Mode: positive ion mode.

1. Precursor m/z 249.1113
161.0958=999 <C11H13O+ (loss of C3H4O3)>
249.1115=959 <C14H17O4+ (precursor)>
114.0912=517
215.1279=417
159.0805=366 <C11H11O+ (loss of C3H6O3)>
118.0779=358 <C9H10+•>
187.0753=126 <C12H11O2+ (loss of C2H6O2)>
160.1248=86
231.1001=84 <C14H15O3+ (loss of H2O)>
131.0857=80 <C10H11+>
101.0600=78 <C5H9O2+>
109.1012=75 <C8H13+>
189.0912=72 <C12H13O2+ (loss of C2H4O2)>
213.1262=69
145.8139=67
160.1559=62
133.0641=60 <C9H9O+>
145.1013=57 <C11H13+>
128.0011=54
83.0176=49
Annotation?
Composition C14H17O4+; not identified further. RT = 8.0 min.
Ranked candidates for C14H16O4 [M+H]+: COC(=O)C1(C)CCc2cc(OC)ccc2C1=O: 10%; other: 90%

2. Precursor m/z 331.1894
91.0544=999 <C7H7+>
98.9843=633
149.0226=410 <C8H5O3+>
203.1063=336 <C13H15O2+>
331.1891=245 <C20H27O4+ (precursor)>
114.0915=228
285.1833=125 <C19H25O2+ (loss of CH2O2)>
239.1787=125 <C18H23+ (loss of C2H4O4)>
95.0859=121 <C7H11+>
81.0704=112 <C6H9+>
241.1936=96 <C18H25+ (loss of C2H2O4)>
185.1312=88
267.1741=79 <C19H23O+ (loss of CH2O2 + H2O)>
133.1007=75 <C10H13+>
107.0857=74 <C8H11+>
286.0439=72
225.1638=70 <C17H21+>
276.0475=63
199.1492=63
92.0577=60
90.0250=60
306.8145=60
159.1171=60 <C12H15+>
77.0234=58 <C2H5O3+>
145.1010=58 <C11H13+>
157.1021=57
183.1181=57
64.0252=55
What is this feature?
Composition C20H27O4+; not identified further. RT = 8.7 min

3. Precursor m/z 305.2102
111.1169=999 <C8H15+>
69.0705=923 <C5H9+>
286.2197=173
287.2001=165 <C19H27O2+ (loss of H2O)>
112.1205=160
151.0394=125 <C8H7O3+>
269.1891=63 <C19H25O+ (loss of 2 H2O)>
75.0266=63
70.0739=55
287.2270=53
251.1792=48 <C19H23+ (loss of 3 H2O)>
93.0369=45
241.1955=43 <C18H25+ (loss of CH2O2 + H2O)>
133.1007=42 <C10H13+>
93.0704=41 <C7H9+>
145.1008=41 <C11H13+>
187.0762=40
What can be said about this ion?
Composition C19H29O3+; not identified further. RT = 8.3 min

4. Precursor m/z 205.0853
149.0229=999 <C8H5O3+ (loss of C4H8)>
87.0444=270 <C4H7O2+>
57.0706=101 <C4H9+>
Annotation?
Composition C12H13O3+; not identified further. RT = 8.6 min

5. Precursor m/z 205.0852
149.0229=999 <C8H5O3+ (loss of C4H8)>
87.0445=226 <C4H7O2+>
57.0705=118 <C4H9+>
205.0862=84 <C12H13O3+ (precursor)>
Identity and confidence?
Composition C12H13O3+; not identified further. RT = 8.0 min

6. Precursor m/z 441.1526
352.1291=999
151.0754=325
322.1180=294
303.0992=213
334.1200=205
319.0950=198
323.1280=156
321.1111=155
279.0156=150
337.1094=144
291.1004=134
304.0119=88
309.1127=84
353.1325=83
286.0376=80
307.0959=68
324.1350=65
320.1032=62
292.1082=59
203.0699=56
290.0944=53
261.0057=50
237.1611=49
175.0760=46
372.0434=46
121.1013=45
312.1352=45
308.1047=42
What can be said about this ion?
No annotation. RT = 8.6 min

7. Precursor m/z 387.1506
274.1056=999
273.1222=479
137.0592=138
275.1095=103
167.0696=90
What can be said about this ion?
No confident match or formula. RT = 8.0 min

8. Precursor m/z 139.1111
83.0495=999 <C5H7O+ (loss of C4H8)>
139.1113=992 <C9H15O+ (precursor)>
56.9654=969
93.0701=799 <C7H9+ (loss of C2H6O)>
121.1013=504 <C9H13+ (loss of H2O)>
81.0700=397 <C6H9+ (loss of C3H6O)>
69.0703=373 <C5H9+ (loss of C4H6O)>
97.0648=344 <C6H9O+ (loss of C3H6)>
79.0545=316 <C6H7+ (loss of C3H8O)>
95.0857=145 <C7H11+ (loss of C2H4O)>
116.9721=137
98.9616=110
98.9843=97
121.0649=74
111.0801=69 <C7H11O+ (loss of C2H4)>
55.0183=67 <C3H3O+ (loss of C6H12)>
112.0758=65
69.0340=65 <C4H5O+ (loss of C5H10)>
74.0965=62
80.1090=60
67.0547=58 <C5H7+ (loss of C4H8O)>
What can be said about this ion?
Composition C9H15O+; not identified further. RT = 8.3 min.
Ranked candidates for C9H14O [M+H]+: 2,4-Nonadienal, CCCCC=CC=CC=O: 14%; Isophorone, CC1=CC(=O)CC(C)(C)C1: 10%; CC(C)C1C=CC(=O)CC1: 4%; other: 72%

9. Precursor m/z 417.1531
167.0698=999 <C9H11O3+>
173.0593=292 <C11H9O2+>
181.0490=257 <C9H9O4+>
233.0802=250 <C13H13O4+>
145.0645=89 <C10H9O+>
205.0855=77 <C12H13O3+>
168.0732=59
235.0956=58 <C13H15O4+>
387.1440=47 <C21H23O7+ (loss of CH2O)>
417.1560=41 <C22H25O8+ (precursor)>
What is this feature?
Composition C22H25O8+; not identified further. RT = 7.9 min

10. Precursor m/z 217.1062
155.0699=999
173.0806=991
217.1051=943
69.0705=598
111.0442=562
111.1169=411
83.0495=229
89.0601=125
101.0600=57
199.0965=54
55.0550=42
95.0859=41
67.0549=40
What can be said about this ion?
Unassigned. RT = 8.6 min

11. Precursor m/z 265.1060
173.0593=999 <C11H9O2+ (loss of C3H8O3)>
145.0643=716 <C10H9O+>
205.0849=543 <C12H13O3+ (loss of C2H4O2)>
190.0613=446 <C11H10O3+•>
217.0850=416 <C13H13O3+ (loss of CH4O2)>
219.0279=415
117.0700=120 <C9H9+>
203.0706=108 <C12H11O3+ (loss of C2H6O2)>
147.0799=86 <C10H11O+>
247.0227=80
247.0961=73 <C14H15O4+ (loss of H2O)>
137.0463=59
219.8989=56
93.0697=51 <C7H9+>
What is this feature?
Composition C14H17O5+; not identified further. RT = 8.2 min

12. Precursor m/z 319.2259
273.2201=999 <C19H29O+ (loss of CH2O2)>
255.2101=610 <C19H27+ (loss of CH2O2 + H2O)>
301.2157=302 <C20H29O2+ (loss of H2O)>
95.0858=237 <C7H11+>
177.0547=222 <C10H9O3+>
109.1012=186 <C8H13+>
229.1944=178 <C17H25+ (loss of C3H6O3)>
145.1010=169 <C11H13+>
107.0852=155 <C8H11+>
147.1163=155 <C11H15+>
193.1218=154 <C12H17O2+>
274.2254=152
81.0702=96 <C6H9+>
199.1485=95 <C15H19+>
99.0444=89 <C5H7O2+>
157.0490=88
301.1814=86
151.0387=83 <C8H7O3+>
283.1696=83
256.2141=82
121.1012=76 <C9H13+>
149.1325=76 <C11H17+>
105.0704=74 <C8H9+>
133.1009=70 <C10H13+>
93.0698=65 <C7H9+>
97.0650=61 <C6H9O+>
123.1168=59 <C9H15+>
313.8156=57
Best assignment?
Composition C20H31O3+; not identified further. RT = 8.0 min

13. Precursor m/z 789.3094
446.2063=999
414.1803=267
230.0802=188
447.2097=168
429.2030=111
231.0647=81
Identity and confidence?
No confident match or formula. RT = 8.5 min

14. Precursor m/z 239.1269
105.0335=999 <C7H5O+>
163.0748=908 <C10H11O2+ (loss of C3H8O2)>
59.0498=414 <C3H7O+>
239.1260=366 <C13H19O4+ (precursor)>
221.1165=243 <C13H17O3+ (loss of H2O)>
165.0903=146 <C10H13O2+ (loss of C3H6O2)>
103.0755=139 <C5H11O2+>
195.1017=116 <C11H15O3+ (loss of C2H4O)>
161.0960=110 <C11H13O+ (loss of C2H6O3)>
193.1222=87 <C12H17O2+ (loss of CH2O2)>
149.0232=87
95.0858=76 <C7H11+>
89.0600=76 <C4H9O2+>
123.0804=74 <C8H11O+>
149.0599=74 <C9H9O2+ (loss of C4H10O2)>
91.0542=73 <C7H7+>
81.0703=73 <C6H9+>
151.0748=65 <C9H11O2+ (loss of C4H8O2)>
119.0857=45 <C9H11+>
133.1006=43 <C10H13+>
106.0369=40
Which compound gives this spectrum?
Ion C13H19O4+, likely [M+H]+ of C13H18O4; structure open. RT = 8.2 min.
Ranked candidates for C13H18O4 [M+H]+: 2-[2-(2-methoxyethoxy)ethoxy]-1-phenylethanone, COCCOCCOCC(=O)c1ccccc1: 14%; 1-(2-hydroxypropoxy)propan-2-yl benzoate, CC(O)COCC(C)OC(=O)c1ccccc1: 9%; other: 77%

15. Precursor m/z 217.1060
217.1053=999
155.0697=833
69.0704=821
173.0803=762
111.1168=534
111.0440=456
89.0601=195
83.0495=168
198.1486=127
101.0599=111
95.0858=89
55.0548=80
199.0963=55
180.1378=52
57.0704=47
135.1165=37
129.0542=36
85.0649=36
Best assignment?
Unassigned. RT = 8.1 min

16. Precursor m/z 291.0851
249.0751=999 <C13H13O5+ (loss of C2H2O)>
233.0437=567 <C12H9O5+ (loss of C3H6O)>
231.0645=405 <C13H11O4+ (loss of C2H4O2)>
291.0851=280 <C15H15O6+ (precursor)>
273.0748=186 <C15H13O5+ (loss of H2O)>
207.0645=88 <C11H11O4+ (loss of C4H4O2)>
250.0785=78
234.0470=50
What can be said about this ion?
[M+H]+, C15H14O6, COc1cc(O)cc2cc3c(c(O)c12)C(=O)CC(C)(O)O3, Fonsecin [level 2] Stereochemistry is not determined. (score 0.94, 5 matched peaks). RT = 8.3 min

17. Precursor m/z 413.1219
181.0490=999 <C9H9O4+>
215.0696=310 <C13H11O3+>
233.0801=258 <C13H13O4+>
182.0525=70
Identity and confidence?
Ion C22H21O8+, likely [M+H]+ of C22H20O8; structure open. RT = 8.8 min.
Ranked candidates for C22H20O8 [M+H]+: 4'-hydroxy-3'-methoxy-(S)-mitorubrin, CC=CC1=CC2=CC(=O)C(C)(OC(=O)c3c(C)cc(O)c(O)c3OC)C(=O)C2=CO1: 30%; 6'-hydroxy-3'-methoxy-mitorubrin, CC=CC1=CC2=CC(=O)C(C)(OC(=O)c3c(OC)cc(O)c(O)c3C)C(=O)C2=CO1: 5%; other: 65%

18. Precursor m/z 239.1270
105.0336=999 <C7H5O+>
163.0749=717 <C10H11O2+ (loss of C3H8O2)>
59.0498=438 <C3H7O+>
103.0753=150 <C5H11O2+>
91.0546=85 <C7H7+>
149.0227=44
119.0856=41 <C9H11+>
Annotation?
Ion C13H19O4+, likely [M+H]+ of C13H18O4; structure open. RT = 8.4 min.
Ranked candidates for C13H18O4 [M+H]+: 2-[2-(2-methoxyethoxy)ethoxy]-1-phenylethanone, COCCOCCOCC(=O)c1ccccc1: 14%; 1-(2-hydroxypropoxy)propan-2-yl benzoate, CC(O)COCC(C)OC(=O)c1ccccc1: 9%; other: 77%

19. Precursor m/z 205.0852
149.0229=999 <C8H5O3+ (loss of C4H8)>
145.0643=668 <C10H9O+ (loss of C2H4O2)>
173.0593=422 <C11H9O2+ (loss of CH4O)>
117.0698=237 <C9H9+ (loss of C3H4O3)>
87.0443=217 <C4H7O2+>
205.0850=199 <C12H13O3+ (precursor)>
57.0705=75 <C4H9+>
161.0595=63 <C10H9O2+ (loss of C2H4O)>
177.0540=57 <C10H9O3+ (loss of C2H4)>
187.0753=53 <C12H11O2+ (loss of H2O)>
150.0263=53
Best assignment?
Composition C12H13O3+; not identified further. RT = 8.2 min

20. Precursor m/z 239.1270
105.0336=999 <C7H5O+>
163.0750=749 <C10H11O2+ (loss of C3H8O2)>
59.0499=325 <C3H7O+>
103.0759=101 <C5H11O2+>
149.0230=42
164.0790=40
Annotation?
Ion C13H19O4+, likely [M+H]+ of C13H18O4; structure open. RT = 8.6 min.
Ranked candidates for C13H18O4 [M+H]+: 2-[2-(2-methoxyethoxy)ethoxy]-1-phenylethanone, COCCOCCOCC(=O)c1ccccc1: 14%; 1-(2-hydroxypropoxy)propan-2-yl benzoate, CC(O)COCC(C)OC(=O)c1ccccc1: 9%; other: 77%

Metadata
Listed for the study as a whole: Bacteria, Fungi
MS platform: Q Exactive Plus
Setting: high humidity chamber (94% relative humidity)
Material: building material coupon swab
Study: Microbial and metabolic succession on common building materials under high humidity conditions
Keywords: metabolomics, built environment
